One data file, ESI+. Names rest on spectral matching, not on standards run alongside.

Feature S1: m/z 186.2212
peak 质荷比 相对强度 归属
1 41.0393 14 C3H5+
2 56.9422 2
3 57.0701 37 C4H9+
4 74.0968 18 C4H12N+
5 97.9443 3
6 128.1419 8
7 130.1590 43 C8H20N+
8 139.9667 5
9 186.2203 100 C12H28N+ precursor
-> The ion is C12H28N+.

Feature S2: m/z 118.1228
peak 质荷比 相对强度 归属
1 44.0502 95 C2H6N+
2 45.0340 47 C2H5O+
3 46.0661 9 C2H8N+
4 58.0657 100 C3H8N+
5 59.0732 100
6 72.0812 85 C4H10N+
7 72.9374 25
8 74.0966 28 C4H12N+
9 100.1119 48 C6H14N+
10 118.1223 30 C6H16NO+ precursor
-> Level 3: C6H15NO | [M+H]+ | N,N-Diethylethanolamine or isomer | CCN(CC)CCO. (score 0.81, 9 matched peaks).

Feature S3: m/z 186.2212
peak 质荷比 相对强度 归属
1 41.0391 20 C3H5+
2 57.0700 29 C4H9+
3 60.9387 4
4 72.0797 5 C4H10N+
5 74.0966 27 C4H12N+
6 84.9585 4
7 86.0951 3
8 130.1580 50 C8H20N+
9 158.9222 3
10 186.2210 100 C12H28N+ precursor
-> The ion is C12H28N+.

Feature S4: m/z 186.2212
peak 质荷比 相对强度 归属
1 41.0393 20 C3H5+
2 55.0555 5
3 57.0706 23 C4H9+
4 72.9370 4
5 74.0966 18 C4H12N+
6 86.0963 6 C5H12N+
7 104.0570 2
8 128.1446 10
9 130.1582 33 C8H20N+
10 186.2202 100 C12H28N+ precursor
-> The ion is C12H28N+.

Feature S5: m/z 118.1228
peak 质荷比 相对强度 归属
1 44.0500 100 C2H6N+
2 45.0340 39 C2H5O+
3 46.0656 15 C2H8N+
4 58.0656 73 C3H8N+
5 59.0734 62
6 71.9293 11
7 72.0810 53 C4H10N+
8 72.9370 17
9 100.1121 38 C6H14N+
10 118.1221 14 C6H16NO+ precursor
-> [M+H]+ of C6H15NO. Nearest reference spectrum N,N-Diethylethanolamine, CCN(CC)CCO; the fit is partial, so an isomer is as likely. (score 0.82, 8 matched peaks).

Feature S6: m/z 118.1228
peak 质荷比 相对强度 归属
1 44.0502 100 C2H6N+
2 45.0340 49 C2H5O+
3 58.0655 79 C3H8N+
4 59.0734 97
5 71.9294 18
6 72.0814 81 C4H10N+
7 72.9374 25
8 74.0969 20 C4H12N+
9 100.1125 51 C6H14N+
10 118.1224 26 C6H16NO+ precursor
-> Level 3: C6H15NO | [M+H]+ | N,N-Diethylethanolamine or isomer | CCN(CC)CCO. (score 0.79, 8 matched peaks).

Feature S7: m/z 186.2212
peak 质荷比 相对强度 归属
1 41.0392 28 C3H5+
2 43.0549 3 C3H7+
3 57.0700 50 C4H9+
4 74.0609 5
5 74.0969 33 C4H12N+
6 130.1596 70 C8H20N+
7 145.0105 4
8 186.2210 100 C12H28N+ precursor
-> The ion is C12H28N+.

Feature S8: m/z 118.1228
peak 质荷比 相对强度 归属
1 44.0501 100 C2H6N+
2 45.0339 45 C2H5O+
3 58.0657 70 C3H8N+
4 59.0734 74
5 71.9300 15
6 72.0812 80 C4H10N+
7 72.9371 28
8 74.0970 23 C4H12N+
9 100.1121 30 C6H14N+
10 118.1223 31 C6H16NO+ precursor
-> Tentative: N,N-Diethylethanolamine (C6H15NO, [M+H]+), C(C)N(CC)CCO, or a close isomer. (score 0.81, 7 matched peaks).

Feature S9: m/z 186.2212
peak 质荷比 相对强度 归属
1 41.0387 23 C3H5+
2 42.0409 2
3 57.0703 42 C4H9+
4 58.0742 4
5 67.9354 4
6 72.0804 3 C4H10N+
7 74.0967 19 C4H12N+
8 130.1588 58 C8H20N+
9 131.1646 4
10 186.2209 100 C12H28N+ precursor
-> The ion is C12H28N+. Likely class: Organonitrogen compounds.

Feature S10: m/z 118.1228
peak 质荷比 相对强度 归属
1 44.0499 100 C2H6N+
2 45.0339 32 C2H5O+
3 58.0655 99 C3H8N+
4 59.0732 98
5 71.9285 9
6 72.0811 60 C4H10N+
7 72.9370 23
8 74.0967 32 C4H12N+
9 100.1112 52 C6H14N+
10 118.1219 36 C6H16NO+ precursor
-> Tentative: N,N-Diethylethanolamine (C6H15NO, [M+H]+), CCN(CC)CCO, or a close isomer. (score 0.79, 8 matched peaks).

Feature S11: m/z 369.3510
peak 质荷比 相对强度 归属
1 71.0860 18 C5H11+
2 81.0711 20
3 95.0855 37 C7H11+
4 109.1006 30 C8H13+
5 121.1007 31 C9H13+
6 135.1171 17 C10H15+
7 147.1171 68 C11H15+
8 161.1327 43 C12H17+
9 203.1793 20 C15H23+
10 369.3516 100 C27H45+ precursor
-> The ion is C27H45+.

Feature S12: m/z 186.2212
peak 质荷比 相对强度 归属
1 41.0390 26 C3H5+
2 51.9404 4
3 57.0705 54 C4H9+
4 74.0970 33 C4H12N+
5 82.9574 4
6 130.1580 57 C8H20N+
7 140.9473 3
8 144.8977 6
9 167.9019 3
10 186.2205 100 C12H28N+ precursor
-> The ion is C12H28N+.

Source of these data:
Organism or sample type: Homo sapiens
MS platform: 6545 Q-TOF LC/MS
Study: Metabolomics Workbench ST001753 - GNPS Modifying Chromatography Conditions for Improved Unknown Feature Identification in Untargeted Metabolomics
